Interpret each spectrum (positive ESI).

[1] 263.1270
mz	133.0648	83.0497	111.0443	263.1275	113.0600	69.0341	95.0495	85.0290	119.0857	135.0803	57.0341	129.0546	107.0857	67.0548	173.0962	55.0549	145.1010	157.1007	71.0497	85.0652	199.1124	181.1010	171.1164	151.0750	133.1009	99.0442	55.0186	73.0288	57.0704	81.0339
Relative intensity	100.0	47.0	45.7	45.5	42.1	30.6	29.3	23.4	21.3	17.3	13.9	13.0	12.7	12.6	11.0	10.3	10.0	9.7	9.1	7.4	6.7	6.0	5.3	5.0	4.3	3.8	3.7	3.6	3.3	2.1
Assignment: The ion is C15H19O4+. It comes off at 0.8 min.
Peak formulas, by exact mass: 263.1275 = C15H19O4+ (precursor); 199.1124 = C14H15O+; 181.1010 = C14H13+; 173.0962 = C12H13O+; 171.1164 = C13H15+; 157.1007 = C12H13+; 151.0750 = C9H11O2+; 145.1010 = C11H13+; 135.0803 = C9H11O+; 133.1009 = C10H13+; 133.0648 = C9H9O+; 129.0546 = C6H9O3+; 119.0857 = C9H11+; 113.0600 = C6H9O2+; 111.0443 = C6H7O2+; 107.0857 = C8H11+; 95.0495 = C6H7O+; 85.0652 = C5H9O+; 85.0290 = C4H5O2+; 83.0497 = C5H7O+; 71.0497 = C4H7O+; 69.0341 = C4H5O+; 67.0548 = C5H7+; 57.0341 = C3H5O+; 55.0549 = C4H7+

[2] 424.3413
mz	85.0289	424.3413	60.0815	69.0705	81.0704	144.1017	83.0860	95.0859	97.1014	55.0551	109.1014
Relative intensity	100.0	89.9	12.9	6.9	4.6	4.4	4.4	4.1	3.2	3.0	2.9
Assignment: The ion is C25H46NO4+. It comes off at 1.1 min.
Peak formulas, by exact mass: 424.3413 = C25H46NO4+ (precursor); 144.1017 = C7H14NO2+; 95.0859 = C7H11+; 85.0289 = C4H5O2+; 83.0860 = C6H11+; 81.0704 = C6H9+; 69.0705 = C5H9+; 60.0815 = C3H10N+

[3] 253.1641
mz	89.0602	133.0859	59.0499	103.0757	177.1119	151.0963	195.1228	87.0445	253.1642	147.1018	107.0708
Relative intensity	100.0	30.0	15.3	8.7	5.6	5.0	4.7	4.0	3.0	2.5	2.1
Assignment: Likely formula C11H24O6 ([M+H]+, ion C11H25O6+). It comes off at 0.6 min.
Structure candidates for C11H24O6 [M+H]+, most likely first: CC(CO)OCCOCCOCCOCCO (in silico), p=0.11; not listed, p=0.89
Peak formulas, by exact mass: 253.1642 = C11H25O6+ (precursor); 195.1228 = C8H19O5+; 177.1119 = C8H17O4+; 151.0963 = C6H15O4+; 133.0859 = C6H13O3+; 103.0757 = C5H11O2+; 89.0602 = C4H9O2+; 59.0499 = C3H7O+

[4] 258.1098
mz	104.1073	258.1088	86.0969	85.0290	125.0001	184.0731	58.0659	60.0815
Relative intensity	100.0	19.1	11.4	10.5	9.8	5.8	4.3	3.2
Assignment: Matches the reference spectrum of Glycero-3-phosphocholine. Formula C8H21NO6P, ion [M]+, structure C[N+](C)(C)CCOP(=O)(O)OCC(O)CO. It comes off at 0.6 min.
Peak formulas, by exact mass: 258.1088 = C8H21NO6P+ (precursor); 184.0731 = C5H15NO4P+; 125.0001 = C2H6O4P+; 104.1073 = C5H14NO+; 86.0969 = C5H12N+; 60.0815 = C3H10N+

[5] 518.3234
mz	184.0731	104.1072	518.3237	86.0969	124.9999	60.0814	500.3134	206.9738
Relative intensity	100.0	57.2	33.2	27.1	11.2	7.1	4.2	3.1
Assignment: Level 3: LPC 18:3 | C26H48NO7P | [M+H]+. It comes off at 1.0 min.
Peak formulas, by exact mass: 518.3237 = C26H49NO7P+ (precursor); 500.3134 = C26H47NO6P+; 184.0731 = C5H15NO4P+; 124.9999 = C2H6O4P+; 104.1072 = C5H14NO+; 86.0969 = C5H12N+; 60.0814 = C3H10N+

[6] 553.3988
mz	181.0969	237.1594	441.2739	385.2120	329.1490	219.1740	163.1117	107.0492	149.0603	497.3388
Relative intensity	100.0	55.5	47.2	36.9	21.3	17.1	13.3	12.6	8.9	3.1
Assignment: [M+H]+, C34H52N2O4, CC(C)(C)c1cc(CCC(=O)NNC(=O)CCc2cc(C(C)(C)C)c(O)c(C(C)(C)C)c2)cc(C(C)(C)C)c1O, Antioxidant 1024 [level 2]. It comes off at 1.3 min.
Peak formulas, by exact mass: 497.3388 = C30H45N2O4+; 441.2739 = C26H37N2O4+; 385.2120 = C22H29N2O4+; 329.1490 = C18H21N2O4+; 237.1594 = C13H21N2O2+; 219.1740 = C15H23O+ (piece *Cc1cc(C(C)(C)C)c(O)c(C(C)(C)C)c1); 181.0969 = C9H13N2O2+; 163.1117 = C11H15O+; 149.0603 = C9H9O2+; 107.0492 = C7H7O+ hydroxybenzyl

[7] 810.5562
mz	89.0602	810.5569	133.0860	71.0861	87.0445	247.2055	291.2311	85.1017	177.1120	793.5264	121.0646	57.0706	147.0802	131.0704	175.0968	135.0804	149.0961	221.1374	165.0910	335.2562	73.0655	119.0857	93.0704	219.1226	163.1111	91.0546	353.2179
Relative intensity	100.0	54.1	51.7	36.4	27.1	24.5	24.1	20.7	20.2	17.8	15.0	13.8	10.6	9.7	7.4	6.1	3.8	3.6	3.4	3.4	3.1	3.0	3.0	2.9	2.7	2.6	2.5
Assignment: Likely formula C41H76O14 ([M+NH4]+, ion C41H80NO14+). It comes off at 1.1 min.
Structure candidates for C41H76O14 [M+NH4]+, most likely first: CCCCCCCCCc1ccc(OCCOCCOCCOCCOCCOCCOCCOCCOCCOCCOCCOCCOCCO)cc1, p=0.46; CCCCCCC(C)(C)c1ccc(OCCOCCOCCOCCOCCOCCOCCOCCOCCOCCOCCOCCOCCO)cc1, p=0.07; CCC(C)CCC(CC)c1ccc(OCCOCCOCCOCCOCCOCCOCCOCCOCCOCCOCCOCCOCCO)cc1, p=0.05; CCCCCC(C)(CC)c1ccc(OCCOCCOCCOCCOCCOCCOCCOCCOCCOCCOCCOCCOCCO)cc1, p=0.04; not listed, p=0.38
Peak formulas, by exact mass: 810.5569 = C41H80NO14+ (precursor); 247.2055 = C17H27O+; 177.1120 = C8H17O4+; 175.0968 = C8H15O4+; 147.0802 = C10H11O+; 135.0804 = C9H11O+; 133.0860 = C6H13O3+; 131.0704 = C6H11O3+; 121.0646 = C8H9O+; 89.0602 = C4H9O2+; 87.0445 = C4H7O2+; 85.1017 = C6H13+; 71.0861 = C5H11+; 57.0706 = C4H9+

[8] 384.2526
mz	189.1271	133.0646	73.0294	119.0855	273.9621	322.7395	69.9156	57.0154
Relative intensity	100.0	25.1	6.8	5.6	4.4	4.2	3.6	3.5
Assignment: The ion is C24H34NO3+. It comes off at 1.2 min.
Peak formulas, by exact mass: 189.1271 = C13H17O+; 133.0646 = C9H9O+; 119.0855 = C9H11+; 73.0294 = C3H5O2+

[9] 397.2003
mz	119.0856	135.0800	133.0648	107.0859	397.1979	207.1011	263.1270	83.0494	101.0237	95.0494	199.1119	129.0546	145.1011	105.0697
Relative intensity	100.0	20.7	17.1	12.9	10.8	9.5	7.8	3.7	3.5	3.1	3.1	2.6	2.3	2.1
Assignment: The ion is C24H29O5+. It comes off at 1.1 min.
Peak formulas, by exact mass: 397.1979 = C24H29O5+ (precursor); 207.1011 = C12H15O3+; 135.0800 = C9H11O+; 133.0648 = C9H9O+; 119.0856 = C9H11+; 107.0859 = C8H11+

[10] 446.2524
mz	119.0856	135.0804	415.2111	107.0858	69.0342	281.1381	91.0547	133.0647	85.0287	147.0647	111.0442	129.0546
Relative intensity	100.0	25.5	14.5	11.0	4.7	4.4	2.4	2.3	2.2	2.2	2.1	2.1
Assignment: Likely formula C25H32O6 ([M+NH4]+, ion C25H36NO6+). It comes off at 0.7 min.
Structure candidates for C25H32O6 [M+NH4]+, most likely first: Cc1ccc(C2OC(C(O)CO)C3OC(c4ccc(C)c(C)c4)OC(C)C3O2)cc1C, p=0.13; Cc1ccc(C2OC3COC(c4ccc(C(C)C)cc4)OC3C(C(O)CO)O2)cc1C, p=0.09; Cc1ccc(C2OCC3OC(c4ccc(C(C)C)cc4)OC(C(O)CO)C3O2)cc1C, p=0.05; not listed, p=0.73
Peak formulas, by exact mass: 415.2111 = C24H31O6+; 281.1381 = C15H21O5+; 135.0804 = C9H11O+; 119.0856 = C9H11+; 107.0858 = C8H11+; 69.0342 = C4H5O+

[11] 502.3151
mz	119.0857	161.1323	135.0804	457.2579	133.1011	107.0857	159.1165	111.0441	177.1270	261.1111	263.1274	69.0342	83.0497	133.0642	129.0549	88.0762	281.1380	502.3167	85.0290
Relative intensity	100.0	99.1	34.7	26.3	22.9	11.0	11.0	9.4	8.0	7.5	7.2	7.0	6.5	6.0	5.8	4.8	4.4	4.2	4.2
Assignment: The ion is C29H44NO6+. It comes off at 0.9 min.
Peak formulas, by exact mass: 502.3167 = C29H44NO6+ (precursor); 457.2579 = C27H37O6+; 281.1380 = C15H21O5+; 263.1274 = C15H19O4+; 177.1270 = C12H17O+; 161.1323 = C12H17+; 159.1165 = C12H15+; 135.0804 = C9H11O+; 133.1011 = C10H13+; 133.0642 = C9H9O+; 129.0549 = C6H9O3+; 119.0857 = C9H11+; 111.0441 = C6H7O2+; 107.0857 = C8H11+; 85.0290 = C4H5O2+; 83.0497 = C5H7O+; 69.0342 = C4H5O+

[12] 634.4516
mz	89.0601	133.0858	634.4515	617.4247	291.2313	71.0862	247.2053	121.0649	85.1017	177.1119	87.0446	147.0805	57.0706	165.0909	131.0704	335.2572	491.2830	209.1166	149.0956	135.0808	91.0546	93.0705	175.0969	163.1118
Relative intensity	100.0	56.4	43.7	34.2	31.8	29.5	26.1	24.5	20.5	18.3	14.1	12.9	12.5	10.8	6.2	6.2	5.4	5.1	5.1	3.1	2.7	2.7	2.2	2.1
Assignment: Putatively Nonoxynol-9 (C33H60O10, [M+NH4]+): C(CCCCCC)CCc1ccc(OCCOCCOCCOCCOCCOCCOCCOCCOCCO)cc1. It comes off at 1.1 min.
Peak formulas, by exact mass: 634.4515 = C33H64NO10+ (precursor); 617.4247 = C33H61O10+; 291.2313 = C19H31O2+ (piece *CCOCCOc1ccc(CCCCCCCCC)cc1); 247.2053 = C17H27O+ (piece *CCOc1ccc(CCCCCCCCC)cc1); 177.1119 = C8H17O4+ (piece *CCOCCOCCOCCO); 175.0969 = C8H15O4+; 165.0909 = C10H13O2+; 163.1118 = C11H15O+; 149.0956 = C10H13O+; 147.0805 = C10H11O+; 135.0808 = C9H11O+; 133.0858 = C6H13O3+ (piece *CCOCCOCCO); 131.0704 = C6H11O3+; 121.0649 = C8H9O+; 93.0705 = C7H9+; 91.0546 = C7H7+ benzyl/tropylium; 89.0601 = C4H9O2+ (piece *CCOCCO); 87.0446 = C4H7O2+; 85.1017 = C6H13+ (piece *CCCCCC); 71.0862 = C5H11+ (piece *CCCCC); 57.0706 = C4H9+ (piece *CCCC)

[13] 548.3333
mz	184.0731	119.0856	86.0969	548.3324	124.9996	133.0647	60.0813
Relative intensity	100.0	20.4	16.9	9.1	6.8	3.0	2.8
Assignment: The ion is C27H51NO8P+. It comes off at 1.3 min.
Peak formulas, by exact mass: 548.3324 = C27H51NO8P+ (precursor); 184.0731 = C5H15NO4P+; 124.9996 = C2H6O4P+; 119.0856 = C9H11+; 86.0969 = C5H12N+

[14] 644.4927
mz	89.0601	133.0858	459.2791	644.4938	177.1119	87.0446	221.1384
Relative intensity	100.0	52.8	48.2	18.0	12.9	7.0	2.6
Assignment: Likely formula C32H66O11 ([M+NH4]+, ion C32H70NO11+). It comes off at 1.3 min.
Structure candidates for C32H66O11 [M+NH4]+, most likely first: CCCCCCCCCCCCOCCOCCOCCOCCOCCOCCOCCOCCOCCOCCO, p=0.37; CC(C)CC(C)CC(CC(C)C)OCCOCCOCCOCCOCCOCCOCCOCCOCCOCCO, p=0.06; CCCCCCCCCCC(C)OCCOCCOCCOCCOCCOCCOCCOCCOCCOCCO (in silico), p=0.04; not listed, p=0.53
Peak formulas, by exact mass: 644.4938 = C32H70NO11+ (precursor); 459.2791 = C20H43O11+; 177.1119 = C8H17O4+; 133.0858 = C6H13O3+; 89.0601 = C4H9O2+; 87.0446 = C4H7O2+

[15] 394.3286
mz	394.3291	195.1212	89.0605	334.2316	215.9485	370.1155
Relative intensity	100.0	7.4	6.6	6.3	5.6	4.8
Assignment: No annotation. It comes off at 1.2 min.

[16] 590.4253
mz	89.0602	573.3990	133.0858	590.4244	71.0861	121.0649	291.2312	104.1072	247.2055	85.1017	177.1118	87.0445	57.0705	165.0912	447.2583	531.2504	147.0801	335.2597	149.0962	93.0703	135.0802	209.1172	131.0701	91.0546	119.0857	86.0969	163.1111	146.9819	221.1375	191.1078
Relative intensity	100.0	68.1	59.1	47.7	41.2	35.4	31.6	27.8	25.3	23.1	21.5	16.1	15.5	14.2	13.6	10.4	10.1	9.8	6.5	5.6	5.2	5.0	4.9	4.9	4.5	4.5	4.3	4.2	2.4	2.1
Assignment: The ion is C31H60NO9+. It comes off at 1.2 min.
Peak formulas, by exact mass: 590.4244 = C31H60NO9+ (precursor); 573.3990 = C31H57O9+; 447.2583 = C22H39O9+; 291.2312 = C19H31O2+; 247.2055 = C17H27O+; 209.1172 = C12H17O3+; 165.0912 = C10H13O2+; 149.0962 = C10H13O+; 147.0801 = C10H11O+; 135.0802 = C9H11O+; 131.0701 = C6H11O3+; 121.0649 = C8H9O+; 119.0857 = C9H11+; 93.0703 = C7H9+; 91.0546 = C7H7+; 87.0445 = C4H7O2+; 85.1017 = C6H13+; 71.0861 = C5H11+; 57.0705 = C4H9+

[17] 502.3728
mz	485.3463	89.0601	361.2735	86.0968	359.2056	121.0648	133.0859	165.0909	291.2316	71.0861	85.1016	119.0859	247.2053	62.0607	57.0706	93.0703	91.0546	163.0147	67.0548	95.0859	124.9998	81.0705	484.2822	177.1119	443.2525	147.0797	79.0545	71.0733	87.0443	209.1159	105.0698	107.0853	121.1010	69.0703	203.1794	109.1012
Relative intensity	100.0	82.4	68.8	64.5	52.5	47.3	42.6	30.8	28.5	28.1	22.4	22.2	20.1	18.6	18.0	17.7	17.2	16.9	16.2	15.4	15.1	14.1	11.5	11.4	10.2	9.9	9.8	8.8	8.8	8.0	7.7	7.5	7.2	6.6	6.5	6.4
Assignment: The ion is C27H52NO7+. It comes off at 1.2 min.
Peak formulas, by exact mass: 485.3463 = C27H49O7+; 359.2056 = C18H31O7+; 247.2053 = C17H27O+; 203.1794 = C15H23+; 165.0909 = C10H13O2+; 121.1010 = C9H13+; 121.0648 = C8H9O+; 119.0859 = C9H11+; 109.1012 = C8H13+; 107.0853 = C8H11+; 105.0698 = C8H9+; 95.0859 = C7H11+; 93.0703 = C7H9+; 91.0546 = C7H7+; 87.0443 = C4H7O2+; 85.1016 = C6H13+; 81.0705 = C6H9+; 79.0545 = C6H7+; 71.0861 = C5H11+; 69.0703 = C5H9+; 67.0548 = C5H7+; 57.0706 = C4H9+

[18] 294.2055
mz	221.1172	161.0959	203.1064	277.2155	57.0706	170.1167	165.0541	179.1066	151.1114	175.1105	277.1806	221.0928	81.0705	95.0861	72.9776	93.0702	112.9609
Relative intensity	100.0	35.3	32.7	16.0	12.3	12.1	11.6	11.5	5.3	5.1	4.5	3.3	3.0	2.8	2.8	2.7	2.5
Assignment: The ion is C17H28NO3+. It comes off at 0.9 min.
Peak formulas, by exact mass: 277.1806 = C17H25O3+; 221.1172 = C13H17O3+; 179.1066 = C11H15O2+; 165.0541 = C9H9O3+; 161.0959 = C11H13O+; 151.1114 = C10H15O+; 57.0706 = C4H9+

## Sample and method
Species: Homo sapiens
Instrument: Q-Exactive HF
Time: before training
Treatment: before mindfulness training (control)
Data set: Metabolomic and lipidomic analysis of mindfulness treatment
